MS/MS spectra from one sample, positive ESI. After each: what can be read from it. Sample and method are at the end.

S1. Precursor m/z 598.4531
Main peaks, > 25 % | 117.0547 [C5H9O3+]
Other peaks, ≤ 25 % | 81.0701, 85.1013 [C6H13+], 89.0599 [C4H9O2+], 95.0856 [C7H11+], 97.1013 [C7H13+], 99.0443 [C5H7O2+], 107.0859 [C8H11+], 109.1013 [C8H13+], 119.0856, 133.0864 [C6H13O3+], 133.1013 [C10H13+], 145.1013, 159.0655 [C7H11O4+], 160.0691, 161.0813 [C7H13O4+], 177.1125, 255.2325 [C16H31O2+], 257.2268 [C19H29+], 283.2429 [C21H31+], 301.2536 [C21H33O+], 598.4508 [C30H64NO10+ (precursor)]
Result: C30H64NO10+; most likely C30H60O10 as [M+NH4]+. No structure assigned. Estimated probability 0.95. Observed at 11.3 min.
Candidates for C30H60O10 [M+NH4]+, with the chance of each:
CCCCCCCCCCCCCOCCOCCOCCOCCOCCOCCOCCOCC(=O)OC, p=34%
CCCCCCCCCCCCCOCCOCCOCCOCCOCCOCCOCCOCCC(=O)O, p=11%
other, p=55%

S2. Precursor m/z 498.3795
Main peaks, > 25 % | 177.1276 [C12H17O+], 417.3006 [C26H41O4+ loss of C2H11NO2]
Other peaks, ≤ 25 % | 81.0702 [C6H9+], 87.0807, 89.0599, 93.0700, 95.0858, 107.0857, 109.0650 [C7H9O+], 123.0804 [C8H11O+], 133.1012, 135.0807 [C9H11O+], 135.1168 [C10H15+], 149.0965, 149.1329, 157.0863 [C8H13O3+], 159.1171 [C12H15+], 207.1382 [C13H19O2+], 209.1532, 331.2272, 355.2637, 449.3270 [C27H45O5+ loss of CH7NO]
Result: C28H52NO6+; most likely C28H48O6 as [M+NH4]+. No structure assigned. Estimated probability 0.90. Observed at 11.3 min.

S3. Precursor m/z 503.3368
Main peaks, > 25 % | 95.0857 [C7H11+], 119.0857 [C9H11+], 133.1011 [C10H13+], 163.1482 [C12H19+], 257.2265 [C19H29+], 399.2887 [C26H39O3+ loss of C4H8O3], 503.3339 [C30H47O6+ (precursor)]
Other peaks, ≤ 25 % | 107.0857 [C8H11+], 109.1014 [C8H13+], 121.1014 [C9H13+], 123.1170 [C9H15+], 135.1172 [C10H15+], 145.1014 [C11H13+], 147.1169 [C11H15+], 149.1329 [C11H17+], 161.1329 [C12H17+], 175.1487 [C13H19+], 191.1794 [C14H23+], 283.2422 [C21H31+], 301.2525 [C21H33O+], 367.2644 [C25H35O2+ loss of C5H12O4], 381.2782 [C26H37O2+ loss of C4H10O4]
Result: Composition C30H47O6+; not identified further. Likely class: Prenol lipids. Estimated probability 1.00. Observed at 11.3 min.

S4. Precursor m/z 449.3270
Main peaks, > 25 % | 87.0806 [C5H11O+], 95.0858 [C7H11+], 135.0807 [C9H11O+], 177.1276 [C12H17O+], 363.2538 [C22H35O4+ loss of C5H10O], 417.2992 [C26H41O4+ loss of CH4O], 449.3217 [C27H45O5+ (precursor)]
Other peaks, ≤ 25 % | 81.0701 [C6H9+], 105.0701 [C8H9+], 107.0856 [C8H11+], 109.1013 [C8H13+], 121.1010 [C9H13+], 123.0806 [C8H11O+], 133.1016 [C10H13+], 135.1169 [C10H15+], 147.1169 [C11H15+], 159.1170 [C12H15+], 175.1122 [C12H15O+], 207.1383 [C13H19O2+], 331.2274 [C21H31O3+ loss of C6H14O2], 385.2735 [C25H37O3+ loss of C2H8O2], 391.2851 [C24H39O4+ loss of C3H6O]
Result: Composition C27H45O5+; not identified further. Estimated probability 0.96. Observed at 11.4 min.

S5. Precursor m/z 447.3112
Main peaks, > 25 % | 95.0856 [C7H11+], 115.0391 [C5H7O3+], 119.0857 [C9H11+], 163.1484 [C12H19+], 223.0969 [C12H15O4+], 257.2267 [C19H29+ loss of C8H14O5], 387.2901 [C25H39O3+ loss of C2H4O2], 429.3003 [C27H41O4+ loss of H2O]
Other peaks, ≤ 25 % | 75.0443 [C3H7O2+], 81.0701 [C6H9+], 107.0857 [C8H11+], 109.1014 [C8H13+], 121.1013 [C9H13+], 123.1169 [C9H15+], 133.1012 [C10H13+], 137.1328 [C10H17+], 147.1169 [C11H15+], 149.1329 [C11H17+], 175.1482 [C13H19+], 195.1019 [C11H15O3+], 317.2480 [C21H33O2+ loss of C6H10O3], 369.2807
Result: Composition C27H43O5+; not identified further. Estimated probability 0.98. Observed at 11.5 min.

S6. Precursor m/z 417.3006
Main peaks, > 25 % | 417.3007 [C26H41O4+ (precursor)]
Other peaks, ≤ 25 % | 79.0545 [C6H7+], 81.0702 [C6H9+], 93.0700 [C7H9+], 95.0857 [C7H11+], 105.0702 [C8H9+], 107.0857 [C8H11+], 109.0651 [C7H9O+], 119.0857 [C9H11+], 121.1011 [C9H13+], 123.0808 [C8H11O+], 127.0754 [C7H11O2+], 131.0856 [C10H11+], 133.1014 [C10H13+], 135.0806 [C9H11O+], 145.1012 [C11H13+], 147.1170 [C11H15+], 149.0962 [C10H13O+], 159.1167 [C12H15+], 175.1118 [C12H15O+], 207.1383 [C13H19O2+], 385.2753 [C25H37O3+ loss of CH4O]
Result: Composition C26H41O4+; not identified further. Estimated probability 1.00. Observed at 11.5 min.

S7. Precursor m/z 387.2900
Main peaks, > 25 % | 387.2895 [C25H39O3+ (precursor)]
Other peaks, ≤ 25 % | 81.0701 [C6H9+], 83.0861 [C6H11+], 93.0700 [C7H9+], 95.0858 [C7H11+], 105.0703 [C8H9+], 107.0857 [C8H11+], 109.1016 [C8H13+], 119.0860 [C9H11+], 121.0650 [C8H9O+], 123.1170 [C9H15+], 133.1015 [C10H13+], 135.0806 [C9H11O+], 135.1170 [C10H15+], 147.1175 [C11H15+], 149.1332 [C11H17+], 163.1483 [C12H19+], 177.1280 [C12H17O+], 181.0864 [C10H13O3+], 195.1024 [C11H15O3+ loss of C14H24], 257.2274 [C19H29+ loss of C6H10O3], 355.2639 [C24H35O2+ loss of CH4O]
Result: Composition C25H39O3+; not identified further. Estimated probability 0.99. May be an in-source fragment of S5. Observed at 11.5 min.

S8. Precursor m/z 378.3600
Main peaks, > 25 % | 89.0599, 151.0967 [C6H15O4+]
Other peaks, ≤ 25 % | 85.1014 [C6H13+], 107.0705 [C4H11O3+], 111.0441, 133.0861, 201.1122, 318.2879, 337.2559, 346.2455, 346.2825
Result: C21H48NO4+; most likely C21H44O4 as [M+NH4]+. No structure assigned. Likely class: Organooxygen compounds. Estimated probability 0.91. Observed at 11.5 min.
Candidates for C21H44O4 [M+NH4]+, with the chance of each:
2-[2-(2-pentadecoxyethoxy)ethoxy]ethanol, CCCCCCCCCCCCCCCOCCOCCOCCO, p=46%
other, p=54%

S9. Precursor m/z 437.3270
Main peaks, > 25 % | 259.1906 [C14H27O4+ loss of C12H18O], 289.2163 [C19H29O2+ loss of C7H16O3], 373.2743 [C24H37O3+ loss of C2H8O2]
Other peaks, ≤ 25 % | 81.0702 [C6H9+], 83.0858 [C6H11+], 85.0650 [C5H9O+], 93.0701, 95.0858 [C7H11+], 107.0856 [C8H11+], 109.0649 [C7H9O+], 121.1012 [C9H13+], 151.0755 [C9H11O2+], 163.1483 [C12H19+], 173.1326 [C13H17+], 177.1275 [C12H17O+], 181.1589 [C12H21O+], 191.1069 [C12H15O2+], 193.1225 [C12H17O2+], 203.1434 [C14H19O+], 321.2429 [C20H33O3+ loss of C6H12O2], 345.2790 [C23H37O2+ loss of C3H8O3], 405.3009 [C25H41O4+ loss of CH4O]
Result: C26H45O5+; most likely C26H44O5 as [M+H]+. No structure assigned. Estimated probability 0.85. Observed at 11.6 min.

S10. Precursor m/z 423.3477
Main peaks, > 25 % | 331.2995 [C23H39O+ loss of C3H8O3], 359.2950 [C24H39O2+ loss of C2H8O2], 391.3213 [C25H43O3+ loss of CH4O]
Other peaks, ≤ 25 % | 81.0702 [C6H9+], 93.0698, 95.0856 [C7H11+], 107.0858, 109.1013 [C8H13+], 119.0856 [C9H11+], 121.1011 [C9H13+], 123.0805 [C8H11O+], 123.1168, 133.1013 [C10H13+], 145.1012, 147.1165 [C11H15+], 149.0961, 161.1327 [C12H17+], 163.1483, 175.1485 [C13H19+], 179.1430 [C12H19O+], 191.1426 [C13H19O+], 335.2586 [C21H35O3+ loss of C5H12O]
Result: Composition C26H47O4+; not identified further. Estimated probability 0.99. Observed at 11.7 min.

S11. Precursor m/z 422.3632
Main peaks, > 25 % | 359.2951 [C24H39O2+ loss of C2H9NO]
Other peaks, ≤ 25 % | 119.0858, 133.1014 [C10H13+], 175.1484, 191.1435 [C13H19O+], 201.1126, 245.1386, 331.2999 [C23H39O+ loss of C3H9NO2], 391.3210 [C25H43O3+ loss of CH5N]
Result: Composition C26H48NO3+; not identified further. Estimated probability 0.97. Observed at 11.7 min.

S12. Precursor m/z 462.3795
Main peaks, > 25 % | 111.1170 [C8H15+], 199.1695 [C12H23O2+]
Other peaks, ≤ 25 % | 81.0703 [C6H9+], 83.0859 [C6H11+], 85.0653, 97.1015, 123.1176 [C9H15+], 129.0551, 141.1278 [C9H17O+], 187.0968, 447.3495
Result: C25H52NO6+; most likely C25H48O6 as [M+NH4]+. No structure assigned. Estimated probability 0.71. Observed at 11.8 min.

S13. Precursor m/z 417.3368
Main peaks, > 25 % | 385.3108 [C26H41O2+ loss of CH4O]
Other peaks, ≤ 25 % | 81.0702 [C6H9+], 93.0702 [C7H9+], 95.0857 [C7H11+], 107.0856 [C8H11+], 109.1014 [C8H13+], 119.0858, 121.1012 [C9H13+], 133.1013 [C10H13+], 135.1168 [C10H15+], 147.1169 [C11H15+], 149.0962 [C10H13O+], 159.1171 [C12H15+], 161.1323 [C12H17+], 163.1485 [C12H19+], 175.1477 [C13H19+], 179.1446, 187.1486 [C14H19+], 189.1638 [C14H21+], 191.1433 [C13H19O+], 313.3873, 367.3010 [C26H39O+ loss of CH6O2]
Result: Composition C27H45O3+; not identified further. Estimated probability 1.00. Observed at 11.8 min.

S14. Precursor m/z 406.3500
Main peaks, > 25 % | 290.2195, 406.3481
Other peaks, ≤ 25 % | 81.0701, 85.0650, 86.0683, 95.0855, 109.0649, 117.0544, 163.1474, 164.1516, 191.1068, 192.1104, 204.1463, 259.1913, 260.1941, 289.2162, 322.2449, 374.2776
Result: No annotation. Observed at 11.9 min.

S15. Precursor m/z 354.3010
Main peaks, > 25 % | 99.0441 [C5H7O2+], 103.0755 [C5H11O2+], 256.2637 [C16H34NO+ loss of C5H6O2]
Other peaks, ≤ 25 % | 81.0701, 82.9452, 87.0443 [C4H7O2+], 88.0760 [C4H10NO+], 90.9770, 158.9646, 168.1765, 182.1923, 198.1501 [C11H20NO2+ loss of C10H20O], 212.1659
Result: Composition C21H40NO3+; not identified further. Estimated probability 0.96. Observed at 12.2 min.

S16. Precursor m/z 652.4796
Main peaks, > 25 % | 163.1483 [C12H19+], 191.1796 [C14H23+], 371.2946 [C25H39O2+], 417.3000 [C26H41O4+], 431.3151 [C27H43O4+]
Other peaks, ≤ 25 % | 81.0702 [C6H9+], 95.0857 [C7H11+], 109.1015 [C8H13+], 119.0860 [C9H11+], 123.1173 [C9H15+], 135.1172 [C10H15+], 137.1329 [C10H17+], 147.1167 [C11H15+], 149.1329 [C11H17+], 165.0917 [C10H13O2+], 175.1485 [C13H19+], 179.1075 [C11H15O2+], 217.1956 [C16H25+], 357.2791 [C24H37O2+], 367.2651, 399.2912, 435.3127
Result: C37H66NO8+; most likely C37H62O8 as [M+NH4]+. No structure assigned. Estimated probability 0.98. Observed at 12.6 min.

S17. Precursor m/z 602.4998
Main peaks, > 25 % | 155.0706 [C8H11O3+], 173.0811 [C8H13O4+], 285.2062 [C16H29O4+], 602.5005 [C34H68NO7+ (precursor)]
Other peaks, ≤ 25 % | 83.0494 [C5H7O+], 89.0236, 101.0600, 102.0916, 111.0443 [C6H7O2+], 129.0552 [C6H9O3+], 171.1387 [C10H19O2+], 269.2487
Result: The ion is best explained as C34H68NO7+. Observed at 13.0 min.

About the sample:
Source given for the study: environmental samples
MS platform: Q Exactive
Sample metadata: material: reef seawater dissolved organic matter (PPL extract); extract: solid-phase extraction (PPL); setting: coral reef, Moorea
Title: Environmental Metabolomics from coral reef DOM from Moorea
